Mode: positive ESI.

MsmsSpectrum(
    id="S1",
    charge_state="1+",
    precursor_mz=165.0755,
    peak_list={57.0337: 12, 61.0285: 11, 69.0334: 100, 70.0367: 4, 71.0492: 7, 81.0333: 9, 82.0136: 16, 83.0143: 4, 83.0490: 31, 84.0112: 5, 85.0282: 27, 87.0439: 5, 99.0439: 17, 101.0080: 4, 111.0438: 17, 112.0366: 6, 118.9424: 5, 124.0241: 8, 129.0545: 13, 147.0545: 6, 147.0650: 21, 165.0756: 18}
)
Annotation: Ion formula C6H13O5+; adduct and structure open. Likely class: Organooxygen compounds. Eluted at 1.3 min.
Peaks:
- 57.0337 = C3H5O+
- 61.0285 = C2H5O2+
- 69.0334 = C4H5O+ (loss of C2H8O4)
- 71.0492 = C4H7O+ (loss of C2H6O4)
- 81.0333 = C5H5O+ (loss of CH8O4)
- 83.0490 = C5H7O+ (loss of CH6O4)
- 85.0282 = C4H5O2+ (loss of C2H8O3)
- 87.0439 = C4H7O2+ (loss of C2H6O3)
- 99.0439 = C5H7O2+ (loss of CH6O3)
- 111.0438 = C6H7O2+ (loss of 3 H2O)
- 129.0545 = C6H9O3+ (loss of 2 H2O)
- 147.0650 = C6H11O4+ (loss of H2O)
- 165.0756 = precursor

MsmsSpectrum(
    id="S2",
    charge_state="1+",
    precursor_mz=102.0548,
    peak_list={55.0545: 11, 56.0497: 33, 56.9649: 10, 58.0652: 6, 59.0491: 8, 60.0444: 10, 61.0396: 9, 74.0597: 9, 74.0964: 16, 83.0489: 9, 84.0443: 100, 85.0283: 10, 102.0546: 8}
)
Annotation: Ion formula C4H8NO2+; adduct and structure open. May be an in-source fragment. Eluted at 1.5 min.
Peaks:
- 56.0497 = C3H6N+ (loss of CH2O2)
- 58.0652 = C3H8N+ (loss of CO2)
- 59.0491 = C3H7O+ (loss of HNCO)
- 60.0444 = C2H6NO+ (loss of C2H2O)
- 74.0597 = C3H8NO+ (loss of CO)
- 84.0443 = C4H6NO+ (loss of H2O)
- 85.0283 = C4H5O2+ (loss of NH3)
- 102.0546 = precursor

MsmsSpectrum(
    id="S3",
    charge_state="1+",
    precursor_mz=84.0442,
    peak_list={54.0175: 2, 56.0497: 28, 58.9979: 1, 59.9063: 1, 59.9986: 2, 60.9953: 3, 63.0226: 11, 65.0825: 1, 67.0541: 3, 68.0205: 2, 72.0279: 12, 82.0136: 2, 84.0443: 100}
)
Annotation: Ion formula C4H6NO+; adduct and structure open. May be an in-source fragment. Eluted at 1.3 min.
Peaks:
- 56.0497 = C3H6N+ (loss of CO)
- 84.0443 = precursor

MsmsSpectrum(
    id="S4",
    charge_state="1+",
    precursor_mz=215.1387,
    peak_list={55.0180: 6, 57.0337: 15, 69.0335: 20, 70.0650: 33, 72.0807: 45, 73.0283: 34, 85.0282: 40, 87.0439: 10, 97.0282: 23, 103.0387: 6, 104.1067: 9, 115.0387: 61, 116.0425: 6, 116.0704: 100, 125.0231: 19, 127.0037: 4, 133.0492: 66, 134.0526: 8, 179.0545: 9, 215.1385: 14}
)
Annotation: Likely formula C10H18N2O3 ([M+H]+, ion C10H19N2O3+). Likely class: Carboxylic acids and derivatives. Eluted at 1.4 min.
Peaks:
- 55.0180 = C3H3O+
- 57.0337 = C3H5O+
- 69.0335 = C4H5O+
- 70.0650 = C4H8N+
- 72.0807 = C4H10N+
- 73.0283 = C3H5O2+
- 85.0282 = C4H5O2+
- 87.0439 = C4H7O2+
- 97.0282 = C5H5O2+
- 103.0387 = C4H7O3+
- 104.1067 = C5H14NO+
- 115.0387 = C5H7O3+
- 116.0704 = C5H10NO2+ (loss of C5H9NO)
- 215.1385 = precursor

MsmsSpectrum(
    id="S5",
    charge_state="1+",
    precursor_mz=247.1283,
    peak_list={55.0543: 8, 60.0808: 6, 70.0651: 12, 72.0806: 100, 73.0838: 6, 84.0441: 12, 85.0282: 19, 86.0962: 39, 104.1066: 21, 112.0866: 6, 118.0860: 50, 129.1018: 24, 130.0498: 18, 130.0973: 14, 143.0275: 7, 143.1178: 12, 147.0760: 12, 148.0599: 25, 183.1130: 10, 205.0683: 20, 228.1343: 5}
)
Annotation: Likely formula C10H18N2O5 ([M+H]+, ion C10H19N2O5+). Likely class: Carboxylic acids and derivatives. Eluted at 1.3 min.
Peaks:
- 55.0543 = C4H7+
- 60.0808 = C3H10N+
- 70.0651 = C4H8N+
- 72.0806 = C4H10N+
- 84.0441 = C4H6NO+
- 85.0282 = C4H5O2+
- 86.0962 = C5H12N+
- 104.1066 = C5H14NO+
- 118.0860 = C5H12NO2+
- 129.1018 = C6H13N2O+
- 130.0498 = C5H8NO3+
- 143.1178 = C7H15N2O+
- 147.0760 = C5H11N2O3+
- 148.0599 = C5H10NO4+ (loss of C5H9NO)
- 183.1130 = C9H15N2O2+ (loss of CH2O2 + H2O)

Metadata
The study covers: Aspergillaceae sp., Meruliaceae sp.
Instrument: Q Exactive Plus
Extract: ethanol swab extract
Material: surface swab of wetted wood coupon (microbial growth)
Method: reverse phase LC-MS/MS, Q Exactive Plus
Data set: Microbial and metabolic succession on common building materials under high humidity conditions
